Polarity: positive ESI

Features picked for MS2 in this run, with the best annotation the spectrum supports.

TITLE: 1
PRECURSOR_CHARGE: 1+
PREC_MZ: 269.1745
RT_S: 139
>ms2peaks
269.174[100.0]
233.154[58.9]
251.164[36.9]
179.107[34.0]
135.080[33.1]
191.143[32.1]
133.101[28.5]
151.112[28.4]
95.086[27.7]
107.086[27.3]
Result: C15H25O4+; most likely C15H24O4 as [M+H]+. No structure assigned. (p = 0.89).
Chance of each structure for C15H24O4 [M+H]+: Deoxydihydro-artemisinin, CC1CCC2C(C)C(O)OC3OC4(C)CCC1C32O4: 0.10; CC1CCC2C(C)COC3OC4(C)CCC1C32OO4: 0.03; something else: 0.87
Assigned peaks: 269.174 precursor; 251.164 C15H23O3+ (H2O lost); 233.154 C15H21O2+ (2 H2O lost); 191.143 C13H19O+ (C2H6O3 lost); 179.107 C11H15O2+ (C4H10O2 lost); 151.112 C10H15O+ (C5H10O3 lost); 135.080 C9H11O+ (C6H14O3 lost); 133.101 C10H13+ (C5H12O4 lost); 107.086 C8H11+ (C7H14O4 lost); 95.086 C7H11+ (C8H14O4 lost)

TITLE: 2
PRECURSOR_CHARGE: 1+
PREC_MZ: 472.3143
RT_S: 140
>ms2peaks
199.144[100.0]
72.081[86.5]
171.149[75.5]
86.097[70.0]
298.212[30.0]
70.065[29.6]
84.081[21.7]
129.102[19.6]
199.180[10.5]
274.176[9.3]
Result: C22H42N5O6+; most likely C22H41N5O6 as [M+H]+. No structure assigned. Class: Polypeptides. (p = 0.95).
Assigned peaks: 298.212 C15H28N3O3+ (C7H14N2O3 lost); 274.176 C12H24N3O4+ (C10H18N2O2 lost); 199.180 C11H23N2O+; 199.144 C10H19N2O2+; 171.149 C9H19N2O+; 129.102 C6H13N2O+; 86.097 C5H12N+; 84.081 C5H10N+; 72.081 C4H10N+; 70.065 C4H8N+

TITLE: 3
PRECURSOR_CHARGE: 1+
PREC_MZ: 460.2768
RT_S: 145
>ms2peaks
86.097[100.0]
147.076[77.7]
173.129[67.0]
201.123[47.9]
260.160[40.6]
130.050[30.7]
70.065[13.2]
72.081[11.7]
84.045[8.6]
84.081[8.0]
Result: C20H38N5O7+; most likely C20H37N5O7 as [M+H]+. No structure assigned. (p = 0.98).
Assigned peaks: 260.160 C11H22N3O4+; 201.123 C9H17N2O3+; 173.129 C8H17N2O2+; 147.076 C5H11N2O3+; 130.050 C5H8NO3+; 86.097 C5H12N+; 84.081 C5H10N+; 84.045 C4H6NO+; 72.081 C4H10N+; 70.065 C4H8N+

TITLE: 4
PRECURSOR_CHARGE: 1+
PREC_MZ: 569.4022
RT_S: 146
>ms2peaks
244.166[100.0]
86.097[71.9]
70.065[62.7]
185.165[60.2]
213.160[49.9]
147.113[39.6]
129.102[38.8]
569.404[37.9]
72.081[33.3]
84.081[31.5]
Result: C28H53N6O6+; most likely C28H52N6O6 as [M+H]+. No structure assigned. Class: Polypeptides. (p = 0.98).
Assigned peaks: 569.404 precursor; 244.166 C11H22N3O3+; 213.160 C11H21N2O2+; 185.165 C10H21N2O+; 147.113 C6H15N2O2+; 129.102 C6H13N2O+; 86.097 C5H12N+; 84.081 C5H10N+; 72.081 C4H10N+; 70.065 C4H8N+

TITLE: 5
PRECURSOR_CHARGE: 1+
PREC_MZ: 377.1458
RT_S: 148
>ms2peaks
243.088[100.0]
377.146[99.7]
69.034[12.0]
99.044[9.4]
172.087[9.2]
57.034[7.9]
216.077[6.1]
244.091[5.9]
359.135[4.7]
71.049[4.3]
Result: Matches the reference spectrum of Riboflavin. Formula C17H20N4O6, ion [M+H]+, structure Cc1cc2nc3c(O)nc(=O)nc-3n(CC(O)C(O)C(O)CO)c2cc1C. Belongs to Organoheterocyclic compounds / Pteridines and derivatives.
Assigned peaks: 377.146 precursor; 359.135 C17H19N4O5+ (H2O lost); 216.077 C11H10N3O2+ (C6H11NO4 lost); 172.087 C10H10N3+; 99.044 C5H7O2+; 71.049 C4H7O+; 69.034 C4H5O+; 57.034 C3H5O+

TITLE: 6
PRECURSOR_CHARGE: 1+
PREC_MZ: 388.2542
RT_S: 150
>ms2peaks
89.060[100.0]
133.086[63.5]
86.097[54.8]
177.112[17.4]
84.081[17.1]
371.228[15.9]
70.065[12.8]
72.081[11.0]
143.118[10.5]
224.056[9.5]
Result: Ion formula C16H38NO9+; adduct and structure open. Class: Organooxygen compounds. (p = 0.99).
Assigned peaks: 371.228 C16H35O9+ (NH3 lost); 177.112 C8H17O4+; 133.086 C6H13O3+; 89.060 C4H9O2+

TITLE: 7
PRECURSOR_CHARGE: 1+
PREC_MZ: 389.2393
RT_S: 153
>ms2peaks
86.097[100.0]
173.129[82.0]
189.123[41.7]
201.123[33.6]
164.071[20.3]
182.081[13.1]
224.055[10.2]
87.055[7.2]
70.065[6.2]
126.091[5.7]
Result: C17H33N4O6+; most likely C17H32N4O6 as [M+H]+. No structure assigned. Class: Polypeptides. (p = 0.95).
Chance of each structure for C17H32N4O6 [M+H]+: CC(C)CC(NC(=O)C(N)CO)C(=O)NC(CC(C)C)C(=O)NCC(=O)O (in silico): 0.12; CCC(C)C(NC(=O)C(N)CO)C(=O)NC(CC(C)C)C(=O)NCC(=O)O (in silico): 0.03; something else: 0.85
Assigned peaks: 201.123 C9H17N2O3+ (C8H16N2O3 lost); 189.123 C8H17N2O3+; 182.081 C9H12NO3+; 173.129 C8H17N2O2+; 164.071 C9H10NO2+; 126.091 C7H12NO+; 87.055 C3H7N2O+; 86.097 C5H12N+; 70.065 C4H8N+

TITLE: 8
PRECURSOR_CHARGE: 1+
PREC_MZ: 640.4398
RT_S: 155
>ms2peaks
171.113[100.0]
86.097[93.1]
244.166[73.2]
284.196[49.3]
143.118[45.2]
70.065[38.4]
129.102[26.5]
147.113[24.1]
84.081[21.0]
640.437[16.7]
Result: C31H58N7O7+; most likely C31H57N7O7 as [M+H]+. No structure assigned. (p = 0.99).
Assigned peaks: 640.437 precursor; 284.196 C14H26N3O3+; 244.166 C11H22N3O3+; 171.113 C8H15N2O2+; 147.113 C6H15N2O2+; 143.118 C7H15N2O+; 129.102 C6H13N2O+; 86.097 C5H12N+; 84.081 C5H10N+; 70.065 C4H8N+

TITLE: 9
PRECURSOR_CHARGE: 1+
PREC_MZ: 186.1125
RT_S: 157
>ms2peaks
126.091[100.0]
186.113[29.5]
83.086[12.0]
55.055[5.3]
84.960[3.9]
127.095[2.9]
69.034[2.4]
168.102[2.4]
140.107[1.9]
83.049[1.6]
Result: Ion formula C9H16NO3+; adduct and structure open. (p = 0.99).
Assigned peaks: 186.113 precursor; 126.091 C7H12NO+ (C2H4O2 lost); 83.086 C6H11+ (C3H5NO3 lost); 55.055 C4H7+ (C5H9NO3 lost)

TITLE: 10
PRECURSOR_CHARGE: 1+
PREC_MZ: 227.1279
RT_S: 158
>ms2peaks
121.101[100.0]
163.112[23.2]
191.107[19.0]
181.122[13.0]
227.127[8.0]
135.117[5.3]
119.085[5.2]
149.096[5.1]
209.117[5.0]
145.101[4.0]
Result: Ion formula C12H19O4+; adduct and structure open. (p = 1.00).
Assigned peaks: 227.127 precursor; 209.117 C12H17O3+ (H2O lost); 191.107 C12H15O2+ (2 H2O lost); 181.122 C11H17O2+ (CH2O2 lost); 163.112 C11H15O+ (CH2O2 + H2O lost); 149.096 C10H13O+ (C2H6O3 lost); 145.101 C11H13+ (CH6O4 lost); 135.117 C10H15+ (C2H4O4 lost); 121.101 C9H13+ (C3H6O4 lost); 119.085 C9H11+ (C3H8O4 lost)

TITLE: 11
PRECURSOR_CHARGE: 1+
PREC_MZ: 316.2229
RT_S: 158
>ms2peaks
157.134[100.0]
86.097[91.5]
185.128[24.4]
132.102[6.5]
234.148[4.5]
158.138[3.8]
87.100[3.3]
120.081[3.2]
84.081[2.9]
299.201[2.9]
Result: C15H30N3O4+; most likely C15H29N3O4 as [M+H]+. No structure assigned. (p = 1.00).
Chance of each structure for C15H29N3O4 [M+H]+: Ala-Ile-Ile, CCC(C)C(NC(=O)C(NC(=O)C(C)N)C(C)CC)C(=O)O: 0.08; Ala-Ile-Leu, CCC(C)C(NC(=O)C(C)N)C(=O)NC(CC(C)C)C(=O)O: 0.06; Ala-Leu-Ile, CCC(C)C(NC(=O)C(CC(C)C)NC(=O)C(C)N)C(=O)O: 0.05; Ala-Leu-Leu, CC(C)CC(NC(=O)C(CC(C)C)NC(=O)C(C)N)C(=O)O: 0.03; something else: 0.78
Assigned peaks: 234.148 C14H20NO2+ (CH10N2O2 lost); 185.128 C9H17N2O2+ (C6H13NO2 lost); 157.134 C8H17N2O+ (C7H13NO3 lost); 132.102 C6H14NO2+ (C9H16N2O2 lost); 86.097 C5H12N+

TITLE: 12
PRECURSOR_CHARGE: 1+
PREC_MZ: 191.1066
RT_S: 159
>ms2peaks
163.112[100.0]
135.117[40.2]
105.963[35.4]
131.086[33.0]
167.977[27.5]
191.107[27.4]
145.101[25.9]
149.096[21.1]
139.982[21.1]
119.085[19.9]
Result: Ion formula C12H15O2+; adduct and structure open. (p = 1.00).
Assigned peaks: 191.107 precursor; 163.112 C11H15O+ (CO lost); 149.096 C10H13O+ (C2H2O lost); 145.101 C11H13+ (CH2O2 lost); 135.117 C10H15+ (C2O2 lost); 131.086 C10H11+ (C2H4O2 lost); 119.085 C9H11+ (C3H4O2 lost)

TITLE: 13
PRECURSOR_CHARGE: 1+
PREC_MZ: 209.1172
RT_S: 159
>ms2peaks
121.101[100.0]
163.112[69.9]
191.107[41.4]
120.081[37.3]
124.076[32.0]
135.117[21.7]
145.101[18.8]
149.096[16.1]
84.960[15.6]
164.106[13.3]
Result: Formula C12H16O3, ion [M+H]+. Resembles 2-Methyl-3-methoxy-4-phenylbutyric acid (COC(Cc1ccccc1)C(C)C(=O)O) but not peak for peak; possibly an isomer.
Assigned peaks: 191.107 C12H15O2+ (H2O lost); 163.112 C11H15O+ (CH2O2 lost); 149.096 C10H13O+ (C2H4O2 lost); 145.101 C11H13+ (CH2O2 + H2O lost); 135.117 C10H15+ (C2H2O3 lost); 121.101 C9H13+ (C3H4O3 lost)

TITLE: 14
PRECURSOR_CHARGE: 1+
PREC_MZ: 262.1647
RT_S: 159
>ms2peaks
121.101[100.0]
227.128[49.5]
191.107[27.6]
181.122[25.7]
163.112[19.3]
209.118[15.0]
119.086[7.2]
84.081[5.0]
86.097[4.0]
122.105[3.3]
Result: Ion formula C12H24NO5+; adduct and structure open. (p = 1.00).
Assigned peaks: 227.128 C12H19O4+ (H2O + NH3 lost); 209.118 C12H17O3+ (2 H2O + NH3 lost); 191.107 C12H15O2+ (H9NO3 lost); 181.122 C11H17O2+ (CH7NO3 lost); 163.112 C11H15O+ (CH9NO4 lost); 121.101 C9H13+ (C3H11NO5 lost); 119.086 C9H11+ (C3H13NO5 lost)

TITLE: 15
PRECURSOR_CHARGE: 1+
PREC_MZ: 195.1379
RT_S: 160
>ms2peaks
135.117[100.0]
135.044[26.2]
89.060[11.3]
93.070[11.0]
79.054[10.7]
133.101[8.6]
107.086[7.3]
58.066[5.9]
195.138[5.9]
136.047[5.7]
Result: Ion formula C12H19O2+; adduct and structure open. (p = 1.00).
Assigned peaks: 195.138 precursor; 135.117 C10H15+ (C2H4O2 lost); 133.101 C10H13+ (C2H6O2 lost); 107.086 C8H11+ (C4H8O2 lost); 93.070 C7H9+ (C5H10O2 lost); 79.054 C6H7+ (C6H12O2 lost)

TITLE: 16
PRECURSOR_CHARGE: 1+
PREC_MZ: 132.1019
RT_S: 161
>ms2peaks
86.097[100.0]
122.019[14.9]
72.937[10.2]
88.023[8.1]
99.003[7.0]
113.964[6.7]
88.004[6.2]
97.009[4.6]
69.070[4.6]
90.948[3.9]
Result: C6H14NO2+; most likely C6H13NO2 as [M+H]+. No structure assigned. Class: Carboxylic acids and derivatives. (p = 0.96).
Chance of each structure for C6H13NO2 [M+H]+: Leucine, CC(C)CC(N)C(=O)O: 0.24; Isoleucine, CCC(C)C(N)C(=O)O: 0.08; Norleucine, CCCCC(N)C(=O)O: 0.03; something else: 0.65
Assigned peaks: 86.097 C5H12N+ (CH2O2 lost); 69.070 C5H9+ (CH5NO2 lost)

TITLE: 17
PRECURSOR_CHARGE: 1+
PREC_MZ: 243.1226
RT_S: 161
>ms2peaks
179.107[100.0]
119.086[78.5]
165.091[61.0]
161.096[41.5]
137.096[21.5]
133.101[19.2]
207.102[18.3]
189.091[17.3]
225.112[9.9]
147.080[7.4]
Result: C12H19O5+; most likely C12H18O5 as [M+H]+. No structure assigned. (p = 0.89).
Assigned peaks: 225.112 C12H17O4+ (H2O lost); 207.102 C12H15O3+ (2 H2O lost); 189.091 C12H13O2+ (3 H2O lost); 179.107 C11H15O2+ (CH2O2 + H2O lost); 165.091 C10H13O2+ (C2H6O3 lost); 161.096 C11H13O+ (CH6O4 lost); 147.080 C10H11O+ (C2H8O4 lost); 137.096 C9H13O+ (C3H6O4 lost); 133.101 C10H13+ (C2H6O5 lost); 119.086 C9H11+ (C3H8O5 lost)

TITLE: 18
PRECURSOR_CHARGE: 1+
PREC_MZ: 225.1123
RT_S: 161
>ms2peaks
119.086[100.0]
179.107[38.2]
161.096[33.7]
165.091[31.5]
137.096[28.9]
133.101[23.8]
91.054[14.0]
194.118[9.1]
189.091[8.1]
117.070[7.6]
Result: C12H17O4+; most likely C12H16O4 as [M+H]+. No structure assigned. (p = 0.72).
Assigned peaks: 189.091 C12H13O2+ (2 H2O lost); 179.107 C11H15O2+ (CH2O2 lost); 165.091 C10H13O2+ (C2H4O2 lost); 161.096 C11H13O+ (CH2O2 + H2O lost); 137.096 C9H13O+ (C3H4O3 lost); 133.101 C10H13+ (C2H4O4 lost); 119.086 C9H11+ (C3H6O4 lost); 117.070 C9H9+ (C3H8O4 lost); 91.054 C7H7+ (C5H10O4 lost)

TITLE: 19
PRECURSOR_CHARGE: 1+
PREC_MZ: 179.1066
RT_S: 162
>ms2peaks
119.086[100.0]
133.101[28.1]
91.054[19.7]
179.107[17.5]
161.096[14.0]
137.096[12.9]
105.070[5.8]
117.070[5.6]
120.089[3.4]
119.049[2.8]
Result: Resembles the [M+H-H2O]+ spectrum of 3-hydroxy-4,6-nonadienoic acid (CCC=CC=CC(O)CC(=O)O, m/z 153.0910); the precursor differs by +C2H2. Ion formula C11H15O2+. Most simply C2H2 more (two carbons and a double bond), position undetermined. The formula is firmer than the structure. Possibly an in-source product of 17.
Assigned peaks: 179.107 precursor; 161.096 C11H13O+ (H2O lost); 137.096 C9H13O+ (C2H2O lost); 133.101 C10H13+ (CH2O2 lost); 119.086 C9H11+ (C2H4O2 lost); 117.070 C9H9+ (C2H6O2 lost); 105.070 C8H9+ (C3H6O2 lost); 91.054 C7H7+ (C4H8O2 lost)

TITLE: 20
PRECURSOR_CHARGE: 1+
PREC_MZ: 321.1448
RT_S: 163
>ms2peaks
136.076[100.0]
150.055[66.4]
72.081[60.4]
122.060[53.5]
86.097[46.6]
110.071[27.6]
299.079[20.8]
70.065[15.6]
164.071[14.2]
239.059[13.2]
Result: Ion formula probably C16H21N2O5+. (p = 0.56).
Chance of each structure for C16H20N2O5 [M+H]+: CC1=C(O)C(=CO)C(CO)=CN1Cc1cnc(C)c(O)c1CO: 0.07; Cc1ncc(Cc2nc(C)c(O)c(CO)c2CO)c(CO)c1O: 0.04; Cc1ncc(CO)c(Cc2nc(C)c(O)c(CO)c2CO)c1O: 0.04; CC1=C(O)C(=CO)C(CO)=CN1Cc1c(CO)cnc(C)c1O: 0.03; something else: 0.82
Assigned peaks: 164.071 C9H10NO2+ (C7H11NO3 lost); 150.055 C8H8NO2+ (C8H13NO3 lost); 136.076 C8H10NO+ (C8H11NO4 lost); 122.060 C7H8NO+ (C9H13NO4 lost); 86.097 C5H12N+; 72.081 C4H10N+; 70.065 C4H8N+

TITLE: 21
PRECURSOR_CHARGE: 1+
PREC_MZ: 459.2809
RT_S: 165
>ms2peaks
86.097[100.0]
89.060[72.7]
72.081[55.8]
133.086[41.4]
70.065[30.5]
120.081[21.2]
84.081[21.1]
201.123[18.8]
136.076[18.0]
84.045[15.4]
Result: C21H39N4O7+; most likely C21H38N4O7 as [M+H]+. No structure assigned. (p = 0.91).
Assigned peaks: 201.123 C9H17N2O3+; 136.076 C8H10NO+; 133.086 C6H13O3+; 120.081 C8H10N+; 89.060 C4H9O2+; 86.097 C5H12N+; 84.081 C5H10N+; 84.045 C4H6NO+; 72.081 C4H10N+; 70.065 C4H8N+

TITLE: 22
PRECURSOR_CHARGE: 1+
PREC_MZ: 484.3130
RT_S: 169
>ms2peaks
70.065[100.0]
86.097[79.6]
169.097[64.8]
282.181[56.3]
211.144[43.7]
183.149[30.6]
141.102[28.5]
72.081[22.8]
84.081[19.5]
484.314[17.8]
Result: C23H42N5O6+; most likely C23H41N5O6 as [M+H]+. No structure assigned. Class: Polypeptides. (p = 0.97).
Chance of each structure for C23H41N5O6 [M+H]+: CCC(C)C(N)C(=O)N1CCCC1C(=O)NC(C)C(=O)NC(C(=O)NC(C)C(=O)O)C(C)CC (in silico): 0.09; CCC(C)C(NC(=O)C(C)NC(=O)C1CCCN1C(=O)C(N)CC(C)C)C(=O)NC(C)C(=O)O (in silico): 0.03; something else: 0.88
Assigned peaks: 484.314 precursor; 282.181 C14H24N3O3+; 211.144 C11H19N2O2+; 183.149 C10H19N2O+; 169.097 C8H13N2O2+; 141.102 C7H13N2O+; 86.097 C5H12N+; 84.081 C5H10N+; 72.081 C4H10N+; 70.065 C4H8N+

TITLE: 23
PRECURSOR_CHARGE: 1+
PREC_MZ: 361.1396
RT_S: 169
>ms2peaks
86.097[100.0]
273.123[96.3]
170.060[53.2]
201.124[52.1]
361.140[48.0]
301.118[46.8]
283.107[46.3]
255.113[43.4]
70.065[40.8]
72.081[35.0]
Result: Ion formula probably C18H21N2O6+. (p = 0.78).
Assigned peaks: 361.140 precursor; 301.118 C16H17N2O4+ (C2H4O2 lost); 283.107 C16H15N2O3+ (C2H6O3 lost); 273.123 C15H17N2O3+ (C3H4O3 lost); 255.113 C15H15N2O2+ (C3H6O4 lost); 170.060 C11H8NO+ (C7H13NO5 lost); 86.097 C5H12N+; 72.081 C4H10N+; 70.065 C4H8N+

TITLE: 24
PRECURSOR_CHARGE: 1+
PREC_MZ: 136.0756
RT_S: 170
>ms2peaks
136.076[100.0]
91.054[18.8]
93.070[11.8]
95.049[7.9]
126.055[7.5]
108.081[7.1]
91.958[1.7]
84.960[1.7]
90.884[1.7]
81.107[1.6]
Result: Ion formula C8H10NO+; adduct and structure open. (p = 1.00).
Assigned peaks: 136.076 precursor; 108.081 C7H10N+ (CO lost); 95.049 C6H7O+ (C2H3N lost); 93.070 C7H9+ (HNCO lost); 91.054 C7H7+ (CH3NO lost)

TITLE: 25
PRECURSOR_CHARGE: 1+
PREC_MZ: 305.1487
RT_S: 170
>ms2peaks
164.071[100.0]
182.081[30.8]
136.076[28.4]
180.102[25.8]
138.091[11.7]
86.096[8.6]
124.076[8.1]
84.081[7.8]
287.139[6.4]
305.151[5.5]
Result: Ion formula C16H21N2O4+; adduct and structure open. (p = 0.99).
Assigned peaks: 305.151 precursor; 287.139 C16H19N2O3+ (H2O lost); 182.081 C9H12NO3+ (C7H9NO lost); 180.102 C10H14NO2+ (C6H7NO2 lost); 164.071 C9H10NO2+ (C7H11NO2 lost); 138.091 C8H12NO+ (C8H9NO3 lost); 136.076 C8H10NO+ (C8H11NO3 lost); 124.076 C7H10NO+ (C9H11NO3 lost); 86.096 C5H12N+; 84.081 C5H10N+

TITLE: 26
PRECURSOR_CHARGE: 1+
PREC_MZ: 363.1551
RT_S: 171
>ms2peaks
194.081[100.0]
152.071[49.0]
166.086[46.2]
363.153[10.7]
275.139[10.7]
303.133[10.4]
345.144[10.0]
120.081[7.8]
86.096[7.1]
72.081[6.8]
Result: Ion formula probably C18H23N2O6+. (p = 0.50).
Assigned peaks: 363.153 precursor; 345.144 C18H21N2O5+ (H2O lost); 303.133 C16H19N2O4+ (C2H4O2 lost); 275.139 C15H19N2O3+ (C3H4O3 lost); 194.081 C10H12NO3+ (C8H11NO3 lost); 166.086 C9H12NO2+ (C9H11NO4 lost); 152.071 C8H10NO2+; 120.081 C8H10N+; 86.096 C5H12N+; 72.081 C4H10N+

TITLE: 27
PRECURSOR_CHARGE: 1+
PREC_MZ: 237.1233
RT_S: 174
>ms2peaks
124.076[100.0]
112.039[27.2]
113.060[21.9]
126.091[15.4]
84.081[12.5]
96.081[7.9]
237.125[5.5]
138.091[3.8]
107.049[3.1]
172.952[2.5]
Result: Ion formula C12H17N2O3+; adduct and structure open. (p = 0.99).
Assigned peaks: 237.125 precursor; 126.091 C7H12NO+ (C5H5NO2 lost); 124.076 C7H10NO+ (C5H7NO2 lost); 113.060 C6H9O2+ (C6H8N2O lost); 112.039 C5H6NO2+ (C7H11NO lost); 96.081 C6H10N+ (C6H7NO3 lost); 84.081 C5H10N+ (C7H7NO3 lost)

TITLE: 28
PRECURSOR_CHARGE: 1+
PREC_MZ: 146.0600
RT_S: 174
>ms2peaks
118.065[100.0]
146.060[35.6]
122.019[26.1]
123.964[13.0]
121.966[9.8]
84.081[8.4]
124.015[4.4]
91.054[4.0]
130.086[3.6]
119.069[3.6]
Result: Ion formula C9H8NO+; adduct and structure open. Class: Indoles and derivatives. (p = 1.00).
Assigned peaks: 146.060 precursor; 118.065 C8H8N+ (CO lost)

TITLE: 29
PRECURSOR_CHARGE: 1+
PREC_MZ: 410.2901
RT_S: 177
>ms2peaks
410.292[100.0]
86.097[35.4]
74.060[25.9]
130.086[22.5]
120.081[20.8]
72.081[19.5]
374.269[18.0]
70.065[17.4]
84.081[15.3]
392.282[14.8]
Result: Ion formula probably C23H40NO5+. (p = 0.53).
Assigned peaks: 410.292 precursor; 374.269 C23H36NO3+ (2 H2O lost); 130.086 C6H12NO2+; 120.081 C8H10N+; 86.097 C5H12N+; 84.081 C5H10N+; 74.060 C3H8NO+; 72.081 C4H10N+; 70.065 C4H8N+

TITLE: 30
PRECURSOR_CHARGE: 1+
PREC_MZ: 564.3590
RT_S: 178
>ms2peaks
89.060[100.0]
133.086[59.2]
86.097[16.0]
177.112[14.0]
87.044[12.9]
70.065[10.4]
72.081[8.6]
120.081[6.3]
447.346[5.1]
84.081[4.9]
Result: Ion formula C24H54NO13+; adduct and structure open. Class: Organooxygen compounds. (p = 1.00).
Assigned peaks: 177.112 C8H17O4+; 133.086 C6H13O3+; 89.060 C4H9O2+; 87.044 C4H7O2+
